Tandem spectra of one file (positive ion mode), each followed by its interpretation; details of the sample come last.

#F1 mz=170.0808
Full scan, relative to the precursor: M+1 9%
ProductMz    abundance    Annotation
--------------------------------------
124.076      32
134.060      407          C8H8NO+ (2 H2O lost)
152.070      999          C8H10NO2+ (H2O lost)
170.081      90           precursor
ID: Best structure, with high confidence: pyridoxine, Cc1ncc(CO)c(CO)c1O (C8H11NO3, [M+H]+). Retention 5.3 min. Energy setting: 40.
Structure candidates for C8H11NO3 [M+H]+, most likely first: pyridoxine, Cc1ncc(CO)c(CO)c1O, p=91%; other, p=9%

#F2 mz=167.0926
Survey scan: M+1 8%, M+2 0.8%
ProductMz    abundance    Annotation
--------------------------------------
81.045       660          C4H5N2+ (C3H6N2O lost)
84.995       32
103.006      34
122.071      960          C6H8N3+ (CH3NO lost)
126.022      32
139.098      999          C6H11N4+ (CO lost)
150.067      26
150.091      31
167.093      890          precursor
ID: Ion formula C7H11N4O+; adduct and structure open. Retention 5.6 min. Energy setting: 40.

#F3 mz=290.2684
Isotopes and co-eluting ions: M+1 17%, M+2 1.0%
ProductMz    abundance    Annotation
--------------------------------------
56.050       148          C3H6N+
57.070       119          C4H9+
58.065       131          C3H8N+
71.086       70           C5H11+
74.060       215          C3H8NO+
88.076       255          C4H10NO+
118.086      88           C5H12NO2+ (C11H24O lost)
122.081      147          C4H12NO3+ (C12H24 lost)
242.248      999          C15H32NO+ (CH4O2 lost)
290.269      343          precursor
ID: Ion formula C16H36NO3+; adduct and structure open. Likely class: Organonitrogen compounds. Retention 4.2 min. Energy setting: 40.

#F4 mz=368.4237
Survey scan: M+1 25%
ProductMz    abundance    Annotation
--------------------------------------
57.070       30           C4H9+
58.065       9            C3H8N+
60.081       116          C3H10N+
71.086       24           C5H11+
85.101       14           C6H13+
368.424      999          precursor
ID: Ion C25H54N+, likely [M]+ of C25H54N; structure open. Retention 4.0 min. Energy setting: 40.
Structure candidates for C25H54N [M]+, most likely first: docosyl(trimethyl)azanium, CCCCCCCCCCCCCCCCCCCCCC[N+](C)(C)C, p=52%; other, p=48%

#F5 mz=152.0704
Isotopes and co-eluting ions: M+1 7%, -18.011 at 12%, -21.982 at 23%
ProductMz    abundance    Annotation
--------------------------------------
86.050       70
87.082       31
88.066       65
96.081       35
116.080      45
117.064      52
124.076      93           C7H10NO+ (CO lost)
134.060      999          C8H8NO+ (H2O lost)
134.090      77
152.070      225          precursor
ID: Ion formula C8H10NO2+; adduct and structure open. This ion alone may not settle the call. Retention 5.8 min. Energy setting: 40.

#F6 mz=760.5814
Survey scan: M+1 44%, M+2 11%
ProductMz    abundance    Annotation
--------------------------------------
60.081       64           C3H10N+
86.096       277          C5H12N+
125.000      140          C2H6O4P+
184.073      999          C5H15NO4P+
ID: Fragments are those of a phosphatidylcholine. Mass fits PC 34:1, C42H82NO8P, as [M+H]+. Retention 4.0 min. Energy setting: 40.

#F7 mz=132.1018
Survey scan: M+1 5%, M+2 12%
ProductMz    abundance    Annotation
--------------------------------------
69.070       54           C5H9+ (CH5NO2 lost)
86.096       999          C5H12N+ (CH2O2 lost)
114.064      68
132.102      24           precursor
ID: Ion C6H14NO2+, likely [M+H]+ of C6H13NO2; structure open. Likely class: Carboxylic acids and derivatives. Retention 5.5 min. Energy setting: 40.
Structure candidates for C6H13NO2 [M+H]+, most likely first: Isoleucine, CCC(C)C(N)C(=O)O, p=22%; Leucine, CC(C)CC(N)C(=O)O, p=12%; Norleucine, CCCCC(N)C(=O)O, p=4%; other, p=62%

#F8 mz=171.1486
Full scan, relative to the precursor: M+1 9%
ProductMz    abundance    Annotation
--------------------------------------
55.055       84           C4H7+ (C5H12N2O lost)
58.065       999          C3H8N+ (C6H11NO lost)
96.081       178          C6H10N+ (C3H9NO lost)
113.107      70           C6H13N2+ (C3H6O lost)
114.091      43           C6H12NO+ (C3H7N lost)
135.063      146
153.074      336
153.138      72           C9H17N2+ (H2O lost)
154.122      243          C9H16NO+ (NH3 lost)
171.149      490          precursor
ID: Ion C9H19N2O+, likely [M+H]+ of C9H18N2O; structure open. Retention 6.0 min. Energy setting: 40.
Structure candidates for C9H18N2O [M+H]+, most likely first: CC1(C)CC(=NO)CC(C)(C)N1, p=38%; other, p=62%

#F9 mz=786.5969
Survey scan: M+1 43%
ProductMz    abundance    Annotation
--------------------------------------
60.081       65           C3H10N+
86.096       284          C5H12N+
87.100       34
125.000      153          C2H6O4P+
184.073      999          C5H15NO4P+
185.076      125
ID: phosphatidylcholine; PC 36:2; C44H84NO8P; [M+H]+. Only the total of carbons and double bonds is known. Retention 3.9 min. Energy setting: 40.

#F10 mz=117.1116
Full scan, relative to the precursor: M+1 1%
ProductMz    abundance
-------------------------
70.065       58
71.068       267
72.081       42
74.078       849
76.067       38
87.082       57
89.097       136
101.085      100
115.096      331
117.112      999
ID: Not annotated. Retention 5.2 min. Energy setting: 40.

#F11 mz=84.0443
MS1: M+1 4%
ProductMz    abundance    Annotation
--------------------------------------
55.054       13
56.050       297          C3H6N+ (CO lost)
76.050       9
84.044       999          precursor
ID: Ion formula C4H6NO+; adduct and structure open. Retention 6.8 min. Energy setting: 40.
Structure candidates for C4H5NO [M+H]+, most likely first: 3-methylideneazetidin-2-one, C=C1CNC1=O, p=6%; allyl isocyanate, C=CCN=C=O, p=3%; 3-ethenylaziridin-2-one, C=CC1NC1=O, p=3%; other, p=88%

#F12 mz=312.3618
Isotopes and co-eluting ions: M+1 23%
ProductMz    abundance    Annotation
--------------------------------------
57.070       24           C4H9+
58.065       9            C3H8N+
60.081       109          C3H10N+
71.085       17           C5H11+
85.101       9            C6H13+
312.362      999          precursor
ID: Ion formula C21H46N+; adduct and structure open. Retention 3.8 min. Energy setting: 40.

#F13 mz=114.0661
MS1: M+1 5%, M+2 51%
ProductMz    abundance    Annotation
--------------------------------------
62.024       75
67.022       12
71.029       35
72.044       16           C3H6NO+ (CH2N2 lost)
73.075       12
86.071       165          C3H8N3+ (CO lost)
112.086      9
114.066      999          precursor
ID: Ion C4H8N3O+, likely [M+H]+ of C4H7N3O; structure open. Retention 4.5 min. Energy setting: 40.
Structure candidates for C4H7N3O [M+H]+, most likely first: Creatinine, CN1CC(=O)NC1=N, p=30%; Cc1[nH]c(N)nc1O (in silico), p=8%; other, p=62%

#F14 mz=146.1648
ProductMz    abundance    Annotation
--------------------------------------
56.050       33
57.034       114
58.065       48           C3H8N+ (C4H12N2 lost)
72.081       999          C4H10N+ (piece *CCCCN)
75.092       55           C3H11N2+ (C4H9N lost)
84.081       37
112.112      260
128.099      46
129.138      124          C7H17N2+ (NH3 lost)
146.165      60           precursor
ID: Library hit: spermidine; C7H19N3; [M+H]+; NCCCNCCCCN. Retention 4.1 min. Energy setting: 40.

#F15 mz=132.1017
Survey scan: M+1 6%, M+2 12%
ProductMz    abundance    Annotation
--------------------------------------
69.070       69           C5H9+ (CH5NO2 lost)
86.096       999          C5H12N+ (CH2O2 lost)
114.064      48
132.102      22           precursor
ID: Ion C6H14NO2+, likely [M+H]+ of C6H13NO2; structure open. Likely class: Carboxylic acids and derivatives. Retention 5.1 min. Energy setting: 40.
Structure candidates for C6H13NO2 [M+H]+, most likely first: Isoleucine, CCC(C)C(N)C(=O)O, p=22%; Leucine, CC(C)CC(N)C(=O)O, p=12%; Norleucine, CCCCC(N)C(=O)O, p=4%; other, p=62%

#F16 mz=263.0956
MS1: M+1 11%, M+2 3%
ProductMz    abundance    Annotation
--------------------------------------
115.021      81           C5H7OS+ (C7H8N4 lost)
149.082      47           C7H9N4+ (C5H6OS lost)
191.051      10
199.097      28           C11H11N4+ (CH4OS lost)
200.106      9
222.069      37           C10H12N3OS+ (C2H3N lost)
232.077      134          C11H12N4S+•
233.085      43           C11H13N4S+ (CH2O lost)
245.086      39           C12H13N4S+ (H2O lost)
263.096      999          precursor
ID: Best structure, with high confidence: Thiochrome, CC1=C(CCO)SC2=Nc3nc(C)ncc3CN21 (C12H14N4OS, [M+H]+). Retention 6.3 min. Energy setting: 40.
Structure candidates for C12H14N4OS [M+H]+, most likely first: Thiochrome, CC1=C(CCO)SC2=Nc3nc(C)ncc3CN21, p=95%; other, p=5%

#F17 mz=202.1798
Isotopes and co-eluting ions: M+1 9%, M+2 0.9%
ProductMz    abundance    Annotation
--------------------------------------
57.070       28
62.060       351          C2H8NO+ (C9H16O lost)
85.065       85           C5H9O+ (C6H15NO lost)
102.091      999          C5H12NO+ (C6H12O lost)
123.117      58           C9H15+ (C2H9NO2 lost)
146.118      28           C7H16NO2+ (C4H8 lost)
202.180      775          precursor
ID: Neutral formula C11H23NO2 ([M+H]+); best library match 4-Hydroxy-1-(2-hydroxyethyl)-2,2,6,6-tetramethylpiperidine, SMILES CC1(C)CC(O)CC(C)(C)N1CCO. Retention 6.2 min. Energy setting: 40.

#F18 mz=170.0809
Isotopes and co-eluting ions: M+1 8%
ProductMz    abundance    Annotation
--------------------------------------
124.076      27
134.060      363          C8H8NO+ (2 H2O lost)
152.070      999          C8H10NO2+ (H2O lost)
170.081      109          precursor
ID: Best structure, with high confidence: pyridoxine, Cc1ncc(CO)c(CO)c1O (C8H11NO3, [M+H]+). Retention 4.9 min. Energy setting: 40.
Structure candidates for C8H11NO3 [M+H]+, most likely first: pyridoxine, Cc1ncc(CO)c(CO)c1O, p=91%; other, p=9%

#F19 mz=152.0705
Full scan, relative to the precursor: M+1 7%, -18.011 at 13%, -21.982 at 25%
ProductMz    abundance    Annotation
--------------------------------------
79.054       21
86.050       40
87.082       21
88.066       27
116.080      31
117.064      33
124.076      79           C7H10NO+ (CO lost)
134.060      999          C8H8NO+ (H2O lost)
134.090      33
152.070      197          precursor
ID: Ion formula C8H10NO2+; adduct and structure open. Retention 5.4 min. Energy setting: 40.
Structure candidates for C8H11NO3 [M+H-H2O]+, most likely first: pyridoxine, Cc1ncc(CO)c(CO)c1O, p=30%; other, p=70%

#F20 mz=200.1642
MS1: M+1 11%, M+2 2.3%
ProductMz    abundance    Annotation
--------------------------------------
69.070       239          C5H9+ (C6H13NO2 lost)
71.086       121          C5H11+ (C6H11NO2 lost)
76.928       78
86.096       696          C5H12N+ (C6H10O2 lost)
88.039       75           C3H6NO2+ (C8H16 lost)
98.096       81           C6H12N+ (C5H10O2 lost)
154.159      999          C10H20N+ (CH2O2 lost)
155.127      626
183.122      269
200.164      150          precursor
ID: Ion formula C11H22NO2+; adduct and structure open. Retention 6.8 min. Energy setting: 40.

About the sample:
Species: Mus musculus
Instrument: Thermo Q Exactive Orbitrap
Study design: Mouse embryonic stem cell derived eye organoids were analysed by LC-MS/MS without isotopic labeling to document the natural abundance of isotopic carbons in metabolites. Three biologically independent samples were collected with no treatment.
Preparation in this study: Organoids washed in PBS, flash-frozen; extracted with 80% methanol and freeze-thaw, speedvac dried, resuspended in 80% acetonitrile; HILIC (XBridge BEH Amide) Q Exactive Orbitrap, polarity switching, m/z 60-900, data-dependent MS2.
Sample: extract: 80% methanol; genotype: wild type; treatment: none (no isotopic labeling); material: embryonic stem cell derived eye organoids; strain: Rx-GFP knock-in EB5 embryonic stem cell line
Dataset: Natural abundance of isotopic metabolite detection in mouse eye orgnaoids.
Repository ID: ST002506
